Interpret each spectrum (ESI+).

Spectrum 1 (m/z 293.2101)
INTENSE, > 30 %: 101.060 [C5H9O2+] 261.185 [C17H25O2+] 293.210 [precursor]
MODERATE, 5–30 %: 69.070 [C5H9+] 71.049 [C4H7O+] 81.070 [C6H9+] 93.070 [C7H9+] 95.085 [C7H11+] 97.065 [C6H9O+] 111.044 [C6H7O2+] 113.060 [C6H9O2+] 129.054 [C6H9O3+] 131.085 [C10H11+] 145.101 [C11H13+] 149.096 [C10H13O+] 215.179 [C16H23+] 233.190 [C16H25O+] 243.175 [C17H23O+]
Ion formula C18H29O3+; adduct and structure open. (p = 0.99). Eluted at 6.1 min.

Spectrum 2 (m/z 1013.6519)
INTENSE, > 30 %: 86.096 [C5H12N+] 146.982 [C2H5NaO4P+] 313.273 459.247 518.321 [C24H50NNaO7P+]
MODERATE, 5–30 %: 104.107 [C5H14NO+]
FAINT, ≤ 5 %: 57.070 519.324
Ion formula C48H100N2NaO14P2+; adduct and structure open. Class: Glycerophospholipids. (p = 0.99). Eluted at 6.1 min.

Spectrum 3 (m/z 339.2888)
INTENSE, > 30 %: 57.070 [C4H9+] 69.070 [C5H9+] 81.070 [C6H9+] 83.086 [C6H11+] 95.086 [C7H11+] 339.288 [precursor]
MODERATE, 5–30 %: 55.055 [C4H7+] 57.034 [C3H5O+] 67.054 [C5H7+] 71.086 [C5H11+] 79.054 [C6H7+] 93.070 [C7H9+] 97.101 [C7H13+] 107.085 [C8H11+] 109.101 [C8H13+] 121.101 [C9H13+] 135.117 [C10H15+] 265.252 [C18H33O+]
Ion C21H39O3+, likely [M+H-H2O]+ of C21H40O4; structure open. Class: Glycerolipids. (p = 0.98). Eluted at 6.2 min.

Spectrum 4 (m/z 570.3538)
INTENSE, > 30 %: 104.107 [C5H14NO+] 184.073 [C5H15NO4P+]
MODERATE, 5–30 %: 60.081 [C3H10N+] 86.096 [C5H12N+] 125.000 [C2H6O4P+] 570.356 [precursor]
Lipid: LPC 22:5 (C30H52NO7P, [M+H]+). Eluted at 6.2 min.

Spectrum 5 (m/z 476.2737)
INTENSE, > 30 %: 313.273 [C19H37O3+] 415.221 [C19H37NaO6P+] 433.232 [C19H39NaO7P+]
MODERATE, 5–30 %: 120.966 143.821 180.872 195.003 [C3H9NaO6P+] 347.071 383.309 434.237 476.277 [precursor]
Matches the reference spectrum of LPE 16:0: C21H44NO7P, ion [M+Na]+. The spectrum gives chain length, not branching or attachment site. Class: lysophosphatidylethanolamine. Eluted at 6.2 min.

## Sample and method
Sample origin: Mus musculus
Acquired on: Q Exactive
Preparation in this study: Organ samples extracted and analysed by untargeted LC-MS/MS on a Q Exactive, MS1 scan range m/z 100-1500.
Sample metadata: sex: female; material: blood
Title: ABX 3D Mouse Plates 22-28
